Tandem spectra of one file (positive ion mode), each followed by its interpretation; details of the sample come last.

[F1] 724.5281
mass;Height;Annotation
724.5255;100;C41H75NO7P+ (precursor)
670.4543;4;
669.4421;11;
584.5115;6;
583.5087;35;C39H67O3+
545.4540;4;C35H61O4+
523.4688;13;C33H63O4+
484.2753;9;
365.2654;4;
364.2607;53;
363.2779;4;
362.2765;32;
361.2731;91;C23H37O3+
279.2655;5;
269.2257;6;C20H29+
267.2845;4;
266.2797;7;
203.1802;11;
184.0748;16;C12H10NO+
146.9809;16;
129.0718;5;
129.0547;8;C6H9O3+
121.1018;4;
117.0690;7;C9H9+
97.0682;4;
91.0536;5;C7H7+
86.0951;5;
81.0693;6;C6H9+
What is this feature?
Ion formula C41H75NO7P+; adduct and structure open. Class: Glycerophospholipids. Estimated probability 0.99. Observed at 697 s.

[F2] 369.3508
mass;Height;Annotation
369.3497;100;C27H45+ (precursor)
287.2710;5;C21H35+ (loss of C6H10)
257.2227;5;
243.2067;5;
233.2221;4;
203.1799;4;
193.1969;4;
190.1642;4;
189.1629;3;C14H21+
187.1476;4;C14H19+
175.1482;8;C13H19+
161.1331;22;
159.1177;4;
149.1342;5;
147.1163;24;C11H15+
145.1006;5;C11H13+
137.1325;3;C10H17+
135.1181;16;
133.1008;9;C10H13+
123.1165;10;C9H15+
121.1009;12;C9H13+
119.0832;8;
111.1141;6;
109.1009;10;C8H13+
105.0684;3;
97.1017;5;C7H13+
95.0847;6;C7H11+
83.0845;6;C6H11+
Which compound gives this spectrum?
Ion formula C27H45+; adduct and structure open. Class: Steroids and steroid derivatives. Estimated probability 1.00. Observed at 698 s.

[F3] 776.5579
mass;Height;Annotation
776.5560;14;C45H79NO7P+ (precursor)
774.5433;8;
693.9877;4;
636.5415;5;
635.5377;12;C43H71O3+
385.2755;7;
184.0731;100;C5H15NO4P+
124.9984;4;
Best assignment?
Ion formula C45H79NO7P+; adduct and structure open. Class: Glycerophospholipids. Estimated probability 0.98. Observed at 699 s.

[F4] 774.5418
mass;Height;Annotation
774.5426;95;C45H77NO7P+ (precursor)
772.5167;7;
771.6790;16;
771.5756;7;
771.5118;7;
770.6657;16;
758.5157;9;
693.9891;18;
636.5430;21;
635.5407;78;C43H71O3+
634.5229;12;
633.5203;12;
508.2764;8;
390.2796;33;C27H36NO+
386.2759;25;
385.2737;100;C25H37O3+
354.2777;7;C24H36NO+
305.2766;9;
292.2982;23;C20H38N+
201.1674;6;
184.0737;28;C5H15NO4P+
161.1352;7;
133.1002;9;C10H13+
111.1175;8;
97.0996;16;
95.0853;9;C7H11+
83.0850;7;C6H11+
81.0679;6;
Which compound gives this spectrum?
Ion formula C45H77NO7P+; adduct and structure open. Class: Glycerophospholipids. Estimated probability 1.00. Observed at 698 s.

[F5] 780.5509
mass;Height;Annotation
780.5466;100;C44H79NO8P+ (precursor)
778.5696;7;
777.4651;5;
776.5681;11;
760.0958;6;
724.4882;4;C40H71NO8P+ (loss of C4H8)
722.4783;8;
721.4724;22;
667.5185;7;C43H72O3P+
612.8311;4;
600.6651;4;
600.4963;4;C38H66NO4+
599.5153;4;
599.4879;4;
598.4769;9;C31H69NO7P+
597.4781;20;
576.4908;6;
575.4945;7;
551.3596;4;
500.0377;4;
488.8921;4;
437.2016;5;
358.3123;5;
340.2544;5;
226.0036;4;
184.0731;23;C5H15NO4P+
146.9833;22;C4H4O4P+
93.0719;5;
Which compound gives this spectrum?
Lipid PC 36:5 (C44H78NO8P, [M+H]+); chains and positions are not fixed. Estimated probability 0.97. Observed at 870 s.

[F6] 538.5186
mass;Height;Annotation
521.5148;14;
520.5087;59;C34H66NO2+ (loss of H2O)
502.4978;6;C34H64NO+ (loss of 2 H2O)
282.2783;15;C18H36NO+
265.2704;18;
264.2682;100;C18H34N+
252.2683;11;C17H34N+
Best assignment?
Level 3: Cer 18:1;O2/16:0 | C34H67NO3 | [M+H]+. Observed at 742 s.

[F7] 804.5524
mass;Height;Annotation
804.5511;100;C44H80NNaO8P+ (precursor)
747.4893;2;
746.4812;7;
745.4791;21;C41H71NaO8P+ (loss of C3H9N)
623.4999;3;
622.4890;13;
621.4861;33;
599.5048;5;
489.2441;2;
441.2381;3;
313.2708;3;
184.0717;65;
146.9809;15;C2H5NaO4P+
124.9984;2;
86.0964;3;C5H12N+
Identity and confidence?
Ion formula C44H80NNaO8P+; adduct and structure open. Class: Glycerophospholipids. Estimated probability 0.98. Observed at 701 s.

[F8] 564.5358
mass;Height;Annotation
561.5312;5;
561.3883;4;
561.3189;5;
548.5240;4;
547.5244;17;
546.5247;59;C36H68NO2+ (loss of H2O)
528.5102;4;C36H66NO+ (loss of 2 H2O)
280.2614;15;C18H34NO+
264.2683;7;C18H34N+
263.2558;18;
262.2520;100;C18H32N+
250.2515;13;C17H32N+
What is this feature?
C36H70NO3+; most likely C36H69NO3 as [M+H]+. No structure assigned. Class: Sphingolipids. Estimated probability 0.98. Observed at 751 s.

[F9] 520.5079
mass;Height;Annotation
520.5064;63;C34H66NO2+ (precursor)
502.5029;5;
282.2782;16;C18H36NO+
265.2690;22;
264.2669;100;C18H34N+
252.2681;7;C17H34N+
What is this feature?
Ion formula C34H66NO2+; adduct and structure open. Class: Sphingolipids. Estimated probability 1.00. Observed at 743 s.

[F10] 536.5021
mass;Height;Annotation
534.5231;4;
533.3844;4;
520.5147;4;
519.4990;19;
518.4913;82;C34H64NO2+ (loss of H2O)
500.4825;11;C34H62NO+ (loss of 2 H2O)
498.2918;4;
281.2707;5;
280.2647;16;
263.2563;12;
262.2530;100;C18H32N+
250.2525;8;C17H32N+
237.1050;3;
208.2036;4;
190.0463;3;
What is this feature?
C34H66NO3+; most likely C34H65NO3 as [M+H]+. No structure assigned. Class: Sphingolipids. Estimated probability 0.96. Observed at 695 s.

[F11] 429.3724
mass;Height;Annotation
429.3730;100;C29H49O2+ (precursor)
427.3049;22;
377.2319;3;
357.1385;4;
345.2772;5;C23H37O2+ (loss of C6H12)
331.2597;5;
289.2173;3;
255.0731;3;
242.1605;4;
238.1025;4;
233.1467;4;
220.9982;4;
205.1210;21;C13H17O2+
203.0190;4;
199.0254;5;
184.9951;4;
179.0060;4;
177.0930;8;
170.0172;4;
166.0948;5;
165.0906;63;C10H13O2+
163.1089;4;
149.0960;7;C10H13O+
138.8794;5;
137.0616;4;
131.0024;3;
111.1134;5;
95.0856;4;C7H11+
What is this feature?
Ion formula C29H49O2+; adduct and structure open. Estimated probability 0.96. Observed at 680 s.

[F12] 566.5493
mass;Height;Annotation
563.4342;4;
550.5588;9;
549.5434;30;
548.5417;93;
531.5261;10;
530.5186;7;
491.2669;4;
418.1236;4;
412.1788;5;
404.1461;4;
396.9517;5;
310.3267;4;
283.2787;8;
282.2783;26;C18H36NO+
265.2715;31;
264.2675;100;C18H34N+
264.2122;4;
263.0256;4;
254.1136;4;
253.2698;5;
252.2682;20;C17H34N+
249.1135;4;
224.0773;4;
208.8909;7;
170.9700;4;
104.9677;3;
82.9277;6;
81.0687;4;C6H9+
Identity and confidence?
[M+H]+ of Cer 18:1;O2/18:0, C36H71NO3 (rule-based lipid annotation). Observed at 807 s.

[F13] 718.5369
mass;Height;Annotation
718.5300;35;C39H77NO8P+ (precursor)
669.8345;3;
653.9935;4;
647.4330;4;
579.5277;6;
578.5248;36;C33H73NO4P+
577.5182;100;C37H69O4+
556.0524;3;
485.1996;3;
473.9755;4;
354.8849;4;
338.2244;4;
309.2380;3;
282.2782;5;C18H36NO+
280.2746;4;
260.9372;3;
239.2374;6;C16H31O+
229.1535;4;
184.0744;4;
135.1179;6;
127.1438;4;
Best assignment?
phosphatidylethanolamine; PE 34:1; C39H76NO8P; [M+H]+. Observed at 874 s.

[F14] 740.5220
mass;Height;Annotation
740.5269;46;C41H75NO8P+ (precursor)
738.5042;49;
738.4444;7;
737.5831;22;
737.4742;13;
736.5730;24;
736.4599;5;
601.5039;6;
600.5094;35;C35H71NO4P+
599.4988;100;C39H67O4+
599.4489;6;
598.4703;6;
597.4866;15;C39H65O4+
576.5151;6;
575.5029;19;C37H67O4+
332.2786;5;C18H38NO4+
314.2841;10;C22H36N+
313.2719;52;C19H37O3+
239.2367;6;C16H31O+
205.1948;6;C15H25+
187.0820;7;
185.0800;16;C9H13O4+
184.0730;83;C5H15NO4P+
166.1283;5;
164.0082;39;
152.9953;5;
133.0990;9;
120.9646;17;
What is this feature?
Ion formula C41H75NO8P+; adduct and structure open. Class: Glycerophospholipids. Estimated probability 1.00. Observed at 688 s.

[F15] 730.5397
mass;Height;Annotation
730.5369;24;C40H77NO8P+ (precursor)
728.5203;25;
670.4552;3;
669.4435;5;
545.4568;6;
523.4707;3;
185.0755;5;
184.0728;100;C5H15NO4P+
146.9801;12;
Identity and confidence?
C40H77NO8P+; most likely C40H76NO8P as [M+H]+. No structure assigned. Class: Glycerophospholipids. Estimated probability 0.96. Observed at 697 s.

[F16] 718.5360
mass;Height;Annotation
718.5392;36;C39H77NO8P+ (precursor)
716.5394;6;
715.6822;6;
670.4134;5;
636.8272;4;
632.3699;4;
591.5034;5;
589.4811;4;C37H65O5+
580.5310;4;
579.5237;11;
578.5226;43;
577.5173;100;C37H69O4+
552.3397;4;
495.2770;5;
489.0662;4;
454.9290;4;
405.1542;4;
308.3026;8;
300.9767;3;
266.2552;4;
265.0662;4;
240.2445;5;
218.9193;4;
205.1951;4;C15H25+
199.0548;4;
191.1862;5;
145.0811;4;
87.0499;5;
What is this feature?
Lipid: PE 34:1 (C39H76NO8P, [M+H]+). Only the total of carbons and double bonds is known. Observed at 815 s.

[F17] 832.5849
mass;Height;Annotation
832.5845;43;C48H83NO8P+ (precursor)
830.5637;3;
829.5556;7;
828.5544;7;
652.5364;6;
651.5336;21;C43H71O4+
185.0780;6;
184.0728;100;C5H15NO4P+
124.9977;3;
Best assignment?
C48H83NO8P+; most likely C48H82NO8P as [M+H]+. No structure assigned. Class: Glycerophospholipids. Estimated probability 0.94. Observed at 686 s.

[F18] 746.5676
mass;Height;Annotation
746.5685;47;C41H81NO8P+ (precursor)
744.5582;13;
744.4993;6;
743.5403;6;
703.4678;9;
610.5329;5;C37H73NO3P+
609.5207;24;C34H74O6P+
607.5463;7;
606.5594;40;C35H77NO4P+
606.4844;9;C33H69NO6P+
605.5510;100;C39H73O4+
602.5191;13;
601.5192;7;C39H69O4+
484.2715;7;
390.2726;21;
387.2852;11;
362.2774;9;
361.2739;41;C23H37O3+
269.2240;7;C20H29+
265.2537;7;
203.1783;15;C15H23+
197.1161;6;C11H17O3+
185.0754;6;
184.0725;48;C5H15NO4P+
164.0077;7;
147.1136;5;
119.0849;12;C9H11+
109.1007;9;C8H13+
Annotation?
Ion formula C41H81NO8P+; adduct and structure open. Class: Glycerophospholipids. Estimated probability 0.99. Observed at 709 s.

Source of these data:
Sample origin: Mus musculus
MS platform: Bruker impact HD (Q-TOF)
Time: embryonic day 15.5
Study: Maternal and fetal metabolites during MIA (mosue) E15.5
